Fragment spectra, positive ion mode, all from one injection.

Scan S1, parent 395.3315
55.0548 0.082 (C4H7+)
57.0704 0.225 (C4H9+)
67.0546 0.056 (C5H7+)
69.0702 1.000 (C5H9+)
71.0859 0.099 (C5H11+)
81.0701 0.129 (C6H9+)
83.0857 0.310 (C6H11+)
89.0597 0.084
93.0699 0.058 (C7H9+)
95.0856 0.182 (C7H11+)
109.1013 0.149 (C8H13+)
119.0858 0.058 (C9H11+)
121.1012 0.075 (C9H13+)
123.1168 0.080 (C9H15+)
125.1326 0.115 (C9H17+)
133.1015 0.050 (C10H13+)
157.1016 0.059 (C12H13+)
159.1168 0.061 (C12H15+)
195.1224 0.059
199.1481 0.087 (C15H19+)
211.1484 0.078 (C16H19+)
213.1637 0.062 (C16H21+)
251.1806 0.115 (C19H23+)
253.1953 0.079 (C19H25+)
269.1896 0.070 (C19H25O+)
293.2257 0.054 (C22H29+)
311.2367 0.051 (C22H31O+ (C6H12 lost))
377.3214 0.085 (C28H41+ (H2O lost))
Which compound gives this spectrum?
C28H43O+; most likely C28H42O as [M+H]+. No structure assigned. Class: Steroids and steroid derivatives. Eluted at 5.3 min.
Candidates, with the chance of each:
  0.18 CC(C)C(C)C=CC(C)C1CC=C2C3=C(CCC21C)C1(C)CCC(O)CC1=CC3 as [M+H]+
  0.14 Cerevisterol, CC(C)C(C)C=CC(C)C1CCC2C3=CC(O)C4(O)CC(O)CCC4(C)C3CCC21C as [M+H-2H2O]+
  0.68 something else

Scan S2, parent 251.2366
55.0184 0.122 (C3H3O+)
55.0548 0.247 (C4H7+)
57.0340 0.121 (C3H5O+)
57.0705 0.393 (C4H9+)
67.0547 0.375 (C5H7+)
69.0702 0.751 (C5H9+)
71.0859 0.087 (C5H11+)
81.0701 0.610 (C6H9+)
83.0494 0.121 (C5H7O+)
83.0857 0.311 (C6H11+)
93.0700 0.092 (C7H9+)
95.0856 0.635 (C7H11+)
97.1014 0.136 (C7H13+)
107.0856 0.135 (C8H11+)
109.1015 0.299 (C8H13+)
121.1013 0.324 (C9H13+)
123.1171 0.106 (C9H15+)
125.0960 0.094 (C8H13O+)
135.1171 0.134 (C10H15+)
139.1121 0.448 (C9H15O+)
140.0164 0.586
149.1331 0.112 (C11H17+)
153.1274 0.099 (C10H17O+ (C7H14 lost))
169.1590 0.372 (C11H21O+ (C6H10 lost))
192.0764 0.140
204.9289 0.096
227.9440 0.091
251.2368 1.000 (precursor)
What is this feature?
C17H31O+; most likely C17H30O as [M+H]+. No structure assigned. Class: Organooxygen compounds. Eluted at 5.4 min.
Candidates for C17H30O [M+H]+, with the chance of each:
  0.11 CCCCCCCCC(=O)C=CC1CCCCC1 (in silico)
  0.89 something else

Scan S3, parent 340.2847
57.0705 0.032
67.0547 0.036 (C5H7+)
69.0703 0.044 (C5H9+)
71.0859 0.028
81.0701 0.064 (C6H9+)
83.0857 0.025
85.1014 0.040 (C6H13+)
86.0601 0.099 (C4H8NO+)
93.0701 0.037 (C7H9+)
95.0855 0.067 (C7H11+)
97.1013 0.029
107.0857 0.027
109.1011 0.054 (C8H13+)
113.0964 0.026
123.1169 0.029
128.1440 0.025
135.1167 0.059 (C10H15+)
156.1384 0.889 (C9H18NO+)
157.1417 0.030
210.1482 0.069 (C12H20NO2+)
224.1651 0.034
242.1752 0.047 (C13H24NO3+ (C7H14 lost))
279.2310 0.027
280.2634 0.033
308.2581 0.414 (C19H34NO2+ (CH4O lost))
309.2610 0.044
312.2896 0.054 (C19H38NO2+ (CO lost))
340.2852 1.000 (precursor)
Annotation?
Composition C20H38NO3+; not identified further. Eluted at 5.3 min.

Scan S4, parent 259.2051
69.0702 0.221 (C5H9+)
71.0494 0.197 (C4H7O+)
81.0701 0.108 (C6H9+)
85.0650 0.131 (C5H9O+)
95.0855 0.148 (C7H11+)
105.0702 0.293 (C8H9+)
107.0857 0.152 (C8H11+)
109.1011 0.144 (C8H13+)
119.0855 0.412 (C9H11+)
121.1013 0.109 (C9H13+)
123.1169 0.162 (C9H15+)
131.0858 0.128 (C10H11+)
133.1013 0.180 (C10H13+)
135.0807 0.172 (C9H11O+)
143.0853 0.171 (C11H11+)
145.1014 0.244 (C11H13+)
147.1170 0.208 (C11H15+)
157.1012 0.127 (C12H13+)
159.1169 0.233 (C12H15+)
161.1327 0.430 (C12H17+ (C6H10O lost))
171.1170 0.184 (C13H15+ (C5H12O lost))
173.1325 0.204 (C13H17+ (C5H10O lost))
175.1483 0.908 (C13H19+ (C5H8O lost))
185.1323 0.240 (C14H17+ (C4H10O lost))
199.1485 0.135 (C15H19+ (C3H8O lost))
201.1638 0.202 (C15H21+ (C3H6O lost))
241.1947 0.344 (C18H25+ (H2O lost))
259.2054 1.000 (precursor)
What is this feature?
Composition C18H27O+; not identified further. Class: Prenol lipids. Eluted at 5.2 min.

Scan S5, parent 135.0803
53.0391 0.021
71.0294 0.034
77.0387 0.033
95.0492 0.784 (C6H7O+ (C3H4 lost))
96.0525 0.032
105.0448 0.088
107.0492 1.000 (C7H7O+ (C2H4 lost))
107.0855 0.056 (C8H11+ (CO lost))
108.0525 0.050
135.0805 0.614 (precursor)
Best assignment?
Composition C9H11O+; not identified further. Class: Phenol ethers. Eluted at 5.1 min.

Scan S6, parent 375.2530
57.0703 0.048 (C4H9+)
81.0700 0.024
109.0649 0.033
233.1537 0.134 (C15H21O2+)
299.2367 0.036
315.2315 0.034
343.2271 1.000 (C22H31O3+ (CH4O lost))
344.2308 0.108
375.2501 0.047 (precursor)
Identity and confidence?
C23H35O4+; most likely C23H34O4 as [M+H]+. No structure assigned. Class: Organooxygen compounds. Eluted at 5.1 min.
Candidates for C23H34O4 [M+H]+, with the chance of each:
  0.10 COC(=O)C1CCCCC1C(=O)c1cc(C(C)(C)C)c(O)c(C(C)(C)C)c1 (in silico)
  0.90 something else

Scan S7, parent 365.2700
67.0546 0.035
69.0702 0.103 (C5H9+)
71.0495 0.029
73.0287 0.058 (C3H5O2+)
81.0701 0.056 (C6H9+)
93.0699 0.075 (C7H9+)
95.0856 0.078 (C7H11+)
97.0649 0.036
101.0962 0.045 (C6H13O+)
107.0856 0.073 (C8H11+)
109.0649 0.067 (C7H9O+)
109.1013 0.078 (C8H13+)
119.0855 0.057 (C9H11+)
121.1011 0.037
123.0805 0.033
135.0805 0.195 (C9H11O+)
137.0962 0.099 (C9H13O+)
149.0962 0.032
149.1327 0.027
165.0913 0.042 (C10H13O2+)
177.1275 0.238 (C12H17O+)
191.1432 0.046 (C13H19O+)
209.1534 0.036
277.1786 0.029
301.2155 0.045 (C20H29O2+ (C2H8O2 lost))
333.2422 1.000 (C21H33O3+ (CH4O lost))
334.2455 0.113
365.2689 0.026 (precursor)
Annotation?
C22H37O4+; most likely C22H36O4 as [M+H]+. No structure assigned. Eluted at 5.4 min.

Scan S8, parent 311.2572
55.0183 0.114 (C3H3O+)
55.0547 0.101 (C4H7+)
57.0704 0.135 (C4H9+)
67.0546 0.527 (C5H7+)
69.0702 0.263 (C5H9+)
79.0544 0.109 (C6H7+)
81.0700 0.853 (C6H9+)
83.0856 0.132 (C6H11+)
85.1013 0.140 (C6H13+)
93.0700 0.174 (C7H9+)
95.0856 1.000 (C7H11+)
97.1012 0.141 (C7H13+)
107.0856 0.154 (C8H11+)
109.1012 0.697 (C8H13+)
113.0961 0.153 (C7H13O+)
121.1012 0.265 (C9H13+)
123.1168 0.290 (C9H15+)
125.0961 0.210 (C8H13O+)
133.1012 0.102 (C10H13+)
135.1168 0.153 (C10H15+)
137.1325 0.121 (C10H17+)
139.1119 0.140 (C9H15O+)
141.1275 0.087 (C9H17O+)
149.1327 0.110 (C11H17+)
251.2369 0.116 (C17H31O+ (C2H4O2 lost))
261.2211 0.140 (C18H29O+ (CH6O2 lost))
279.2315 1.000 (C18H31O2+ (CH4O lost))
280.2346 0.116
What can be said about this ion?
Composition C19H35O3+; not identified further. Class: Fatty Acyls. Eluted at 5.3 min.

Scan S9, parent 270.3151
57.0704 0.378 (C4H9+)
69.0702 0.030 (C5H9+)
71.0858 0.279 (C5H11+)
81.0698 0.020
83.0856 0.022 (C6H11+)
85.1013 0.167 (C6H13+)
95.0855 0.022
97.1014 0.018 (C7H13+)
107.0853 0.009
109.1012 0.025
121.1014 0.015
123.1172 0.010
149.1328 0.008
270.3153 1.000 (precursor)
Best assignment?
Composition C18H40N+; not identified further. Class: Organonitrogen compounds. Eluted at 5.2 min.

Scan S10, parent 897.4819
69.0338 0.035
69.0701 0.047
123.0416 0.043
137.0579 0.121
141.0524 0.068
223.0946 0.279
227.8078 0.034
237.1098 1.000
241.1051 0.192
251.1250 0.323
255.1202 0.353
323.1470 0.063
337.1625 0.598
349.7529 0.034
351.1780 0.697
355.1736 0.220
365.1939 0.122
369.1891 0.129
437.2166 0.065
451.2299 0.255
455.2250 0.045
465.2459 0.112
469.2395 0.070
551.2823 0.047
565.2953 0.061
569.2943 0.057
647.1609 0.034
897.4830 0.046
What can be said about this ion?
Not annotated. Eluted at 5.2 min.

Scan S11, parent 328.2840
55.0548 0.068 (C4H7+)
57.0704 0.123 (C4H9+)
67.0546 0.217 (C5H7+)
69.0702 0.200 (C5H9+)
71.0857 0.068 (C5H11+)
81.0701 0.435 (C6H9+)
83.0856 0.137 (C6H11+)
85.0650 0.057 (C5H9O+)
85.1013 0.067 (C6H13+)
93.0698 0.112 (C7H9+)
95.0856 0.452 (C7H11+)
97.1014 0.136 (C7H13+)
107.0856 0.122 (C8H11+)
109.1012 0.340 (C8H13+)
113.0961 0.092 (C7H13O+)
121.1013 0.194 (C9H13+)
123.1168 0.152 (C9H15+)
125.0961 0.124 (C8H13O+)
135.1169 0.150 (C10H15+)
137.1325 0.065 (C10H17+)
139.1118 0.116 (C9H15O+)
149.1326 0.078 (C11H17+)
243.2118 0.068 (C18H27+ (CH11NO3 lost))
251.2373 0.073 (C17H31O+ (C2H7NO2 lost))
261.2210 0.100 (C18H29O+ (CH9NO2 lost))
279.2314 1.000 (C18H31O2+ (CH7NO lost))
280.2348 0.126
311.2573 0.116 (C19H35O3+ (NH3 lost))
What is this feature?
Composition C19H38NO3+; not identified further. Eluted at 5.3 min.

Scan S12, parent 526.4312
57.0703 0.046 (C4H9+)
71.0858 0.053 (C5H11+)
85.1013 0.034
87.0441 0.027
89.0598 1.000
90.0629 0.022
101.0710 0.037
133.0860 0.692
177.1123 0.195
221.1391 0.023
239.1483 0.031
283.1738 0.029
327.2010 0.367 (C14H31O8+)
328.2024 0.021
Annotation?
C27H60NO8+; most likely C27H56O8 as [M+NH4]+. No structure assigned. Class: Organooxygen compounds. Eluted at 5.1 min.
Candidates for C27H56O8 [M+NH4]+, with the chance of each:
  0.19 CCCCCCCCCCCCCOCCOCCOCCOCCOCCOCCOCCO
  0.10 CCCCCCCCCCCC(C)OCCOCCOCCOCCOCCOCCOCCO (in silico)
  0.71 something else

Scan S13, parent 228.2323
55.0547 0.107 (C4H7+)
56.0499 0.015 (C3H6N+)
57.0704 0.079 (C4H9+)
67.0546 0.028 (C5H7+)
69.0702 0.144 (C5H9+)
70.0655 0.156 (C4H8N+)
71.0859 0.042 (C5H11+)
81.0700 0.026 (C6H9+)
83.0857 0.116 (C6H11+)
84.0809 0.181 (C5H10N+)
85.1013 0.014 (C6H13+)
95.0854 0.022 (C7H11+)
97.1013 0.076 (C7H13+)
98.0965 0.034 (C6H12N+)
109.1014 0.008 (C8H13+)
111.1170 0.008 (C8H15+)
119.9751 0.007
163.9655 0.008
210.2215 0.037 (C14H28N+ (H2O lost))
228.2324 1.000 (precursor)
Which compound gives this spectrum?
Composition C14H30NO+; not identified further. Eluted at 5.4 min.

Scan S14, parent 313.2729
55.0547 0.426 (C4H7+)
57.0703 0.417 (C4H9+)
67.0546 0.376 (C5H7+)
69.0702 1.000 (C5H9+)
71.0858 0.255 (C5H11+)
81.0700 0.810 (C6H9+)
83.0857 0.925 (C6H11+)
93.0700 0.273 (C7H9+)
95.0855 0.861 (C7H11+)
97.1012 0.877 (C7H13+)
107.0856 0.244 (C8H11+)
109.1012 0.602 (C8H13+)
111.0805 0.154 (C7H11O+)
111.1169 0.354 (C8H15+)
119.0856 0.190 (C9H11+)
121.1013 0.394 (C9H13+)
123.1168 0.317 (C9H15+)
133.1013 0.245 (C10H13+)
135.1169 0.373 (C10H15+)
137.1323 0.153 (C10H17+)
147.1170 0.206 (C11H15+)
149.1323 0.303 (C11H17+)
151.1484 0.144 (C11H19+)
161.1329 0.188 (C12H17+)
163.1482 0.203 (C12H19+)
245.2265 0.229 (C18H29+ (CH8O3 lost))
263.2362 0.285 (C18H31O+ (CH6O2 lost))
265.2158 0.198 (C17H29O2+ (C2H8O lost))
Annotation?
Composition C19H37O3+; not identified further. Class: Fatty Acyls. Eluted at 5.1 min.

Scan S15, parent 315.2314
55.0548 0.059 (C4H7+)
57.0340 0.058 (C3H5O+)
57.0704 0.154 (C4H9+)
69.0702 0.555 (C5H9+)
71.0859 0.067 (C5H11+)
75.0444 0.050 (C3H7O2+)
81.0701 0.109 (C6H9+)
83.0857 0.191 (C6H11+)
93.0700 0.117 (C7H9+)
95.0856 0.120 (C7H11+)
97.1012 0.090 (C7H13+)
107.0856 0.137 (C8H11+)
109.1014 0.069 (C8H13+)
119.0857 0.045 (C9H11+)
121.1014 0.085 (C9H13+)
123.1168 0.044 (C9H15+)
125.1326 0.041 (C9H17+)
131.0858 0.045 (C10H11+)
135.1169 0.048 (C10H15+)
143.0858 0.043 (C11H11+)
145.1008 0.052 (C11H13+)
147.1171 0.070 (C11H15+)
149.1327 0.226 (C11H17+)
173.0963 0.045 (C12H13O+)
185.1320 0.048 (C14H17+)
191.1065 0.042 (C12H15O2+)
199.1485 0.045 (C15H19+)
315.2319 1.000 (precursor)
What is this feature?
Composition C21H31O2+; not identified further. Eluted at 5.3 min.

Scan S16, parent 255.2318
55.0547 0.360 (C4H7+)
57.0704 1.000 (C4H9+)
67.0546 0.239 (C5H7+)
69.0702 0.969 (C5H9+)
71.0859 0.736 (C5H11+)
81.0700 0.579 (C6H9+)
83.0857 0.947 (C6H11+)
85.1013 0.362 (C6H13+)
93.0699 0.355 (C7H9+)
95.0856 0.569 (C7H11+)
97.0649 0.301 (C6H9O+)
97.1013 0.674 (C7H13+)
107.0857 0.450 (C8H11+)
109.1013 0.441 (C8H13+)
111.0806 0.269 (C7H11O+)
111.1169 0.249 (C8H15+)
121.1013 0.580 (C9H13+)
123.1170 0.270 (C9H15+)
125.0961 0.257 (C8H13O+)
135.1170 0.648 (C10H15+)
139.1119 0.251 (C9H15O+)
149.1326 0.548
153.1275 0.225 (C10H17O+)
163.1483 0.352
167.1431 0.208 (C11H19O+ (C5H12O lost))
195.1380 0.170
219.2110 0.658 (C16H27+ (2 H2O lost))
237.2214 0.346 (C16H29O+ (H2O lost))
What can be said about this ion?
Composition C16H31O2+; not identified further. Class: Fatty Acyls. Eluted at 5.3 min.

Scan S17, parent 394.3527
57.0704 0.075 (C4H9+)
71.0859 0.065 (C5H11+)
73.0287 0.043 (C3H5O2+)
85.1014 0.040
89.0598 1.000
107.0704 0.095 (C4H11O3+)
133.0860 0.492
151.0966 0.090 (C6H15O4+)
177.1124 0.080
195.1228 0.923 (C8H19O5+)
196.1263 0.045
377.3272 0.032
What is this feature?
C21H48NO5+; most likely C21H44O5 as [M+NH4]+. No structure assigned. Class: Organooxygen compounds. Eluted at 5.1 min.
Candidates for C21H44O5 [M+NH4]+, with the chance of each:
  0.13 2-[2-[2-(2-tridecoxyethoxy)ethoxy]ethoxy]ethanol, CCCCCCCCCCCCCOCCOCCOCCOCCO
  0.06 2-[2-[2-(2-tridecan-7-yloxyethoxy)ethoxy]ethoxy]ethanol, CCCCCCC(CCCCCC)OCCOCCOCCOCCO
  0.04 CCCCCCCCCCCC(C)OCCOCCOCCOCCO (in silico)
  0.77 something else

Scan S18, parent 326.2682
55.0546 0.133 (C4H7+)
57.0703 0.174 (C4H9+)
60.0449 0.285 (C2H6NO+)
62.0605 0.285 (C2H8NO+)
67.0546 0.217 (C5H7+)
69.0702 0.298 (C5H9+)
71.0859 0.128 (C5H11+)
76.0760 0.154 (C3H10NO+)
81.0700 0.402 (C6H9+)
83.0857 0.270 (C6H11+)
93.0701 0.100 (C7H9+)
95.0856 0.413 (C7H11+)
97.1015 0.213 (C7H13+)
107.0855 0.154 (C8H11+)
109.1013 0.307 (C8H13+)
114.1280 0.096 (C7H16N+)
119.0859 0.099 (C9H11+)
121.1015 0.203 (C9H13+)
123.1169 0.193 (C9H15+)
135.1170 0.117 (C10H15+)
217.1962 0.109 (C16H25+)
235.2068 0.119 (C16H27O+ (C3H9NO2 lost))
252.2325 0.211 (C16H30NO+ (C3H6O2 lost))
277.2167 0.126 (C18H29O2+ (CH7NO lost))
279.2682 0.142
284.2581 0.898 (C17H34NO2+ (C2H2O lost))
293.2113 0.159
326.2697 1.000 (precursor)
Best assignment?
Composition C19H36NO3+; not identified further. Eluted at 5.2 min.

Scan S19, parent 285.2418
55.0547 0.181 (C4H7+)
57.0704 1.000 (C4H9+)
67.0545 0.248 (C5H7+)
69.0702 0.496 (C5H9+)
81.0701 0.535 (C6H9+)
83.0857 0.488 (C6H11+)
85.1013 0.749 (C6H13+)
95.0855 0.716 (C7H11+)
97.1012 0.535 (C7H13+)
107.0855 0.200 (C8H11+)
109.1012 0.612 (C8H13+)
111.1169 0.325 (C8H15+)
113.0961 0.799
121.1011 0.203 (C9H13+)
123.1168 0.261 (C9H15+)
127.1118 0.581
133.1012 0.229 (C10H13+)
135.1169 0.196 (C10H15+)
137.1325 0.162 (C10H17+)
147.1169 0.193 (C11H15+)
151.1483 0.143 (C11H19+)
161.1324 0.154
207.2110 0.139
217.1953 0.579 (C16H25+ (CH8O3 lost))
225.2218 0.159
235.2056 0.339 (C16H27O+ (CH6O2 lost))
253.2164 0.184
271.2265 0.775
Which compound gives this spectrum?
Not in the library, but it fragments like Methyl 12-hydroxyoctadecanoate (CCCCCCC(O)CCCCCCCCCCC(=O)OC) offset by -30.0470 = -C2H6. That gives C17H32O3 ([M+H]+). The scaffold is a hypothesis. Eluted at 5.1 min.

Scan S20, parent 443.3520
57.0703 0.065 (C4H9+)
69.0702 0.107 (C5H9+)
71.0859 0.059 (C5H11+)
81.0701 0.131 (C6H9+)
83.0856 0.102 (C6H11+)
85.1013 0.049 (C6H13+)
93.0701 0.043 (C7H9+)
95.0856 0.103 (C7H11+)
97.1014 0.059 (C7H13+)
107.0855 0.056 (C8H11+)
109.1013 0.075 (C8H13+)
119.0857 0.052 (C9H11+)
121.1011 0.060 (C9H13+)
123.1169 0.061 (C9H15+)
133.1012 0.091 (C10H13+)
135.1165 0.058 (C10H15+)
137.1328 0.036 (C10H17+)
145.1016 0.044 (C11H13+)
147.1170 0.047 (C11H15+)
149.1330 0.053 (C11H17+)
159.1174 0.038 (C12H15+)
161.1331 0.042 (C12H17+)
163.1485 0.042 (C12H19+)
183.1176 0.040 (C14H15+)
285.1859 0.042 (C19H25O2+)
407.3325 0.053 (C29H43O+ (2 H2O lost))
425.3460 0.101
443.3536 1.000 (precursor)
Best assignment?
C29H47O3+; most likely C29H46O3 as [M+H]+. No structure assigned. Eluted at 5.3 min.

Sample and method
Source given for the study: environmental samples
Mass spectrometer: Q Exactive
Study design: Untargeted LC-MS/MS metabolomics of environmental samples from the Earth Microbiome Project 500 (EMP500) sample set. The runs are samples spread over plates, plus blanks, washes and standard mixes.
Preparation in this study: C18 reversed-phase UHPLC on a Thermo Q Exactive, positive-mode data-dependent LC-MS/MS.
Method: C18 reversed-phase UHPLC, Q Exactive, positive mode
Dataset: EMP 500 Metabolomics
Tags: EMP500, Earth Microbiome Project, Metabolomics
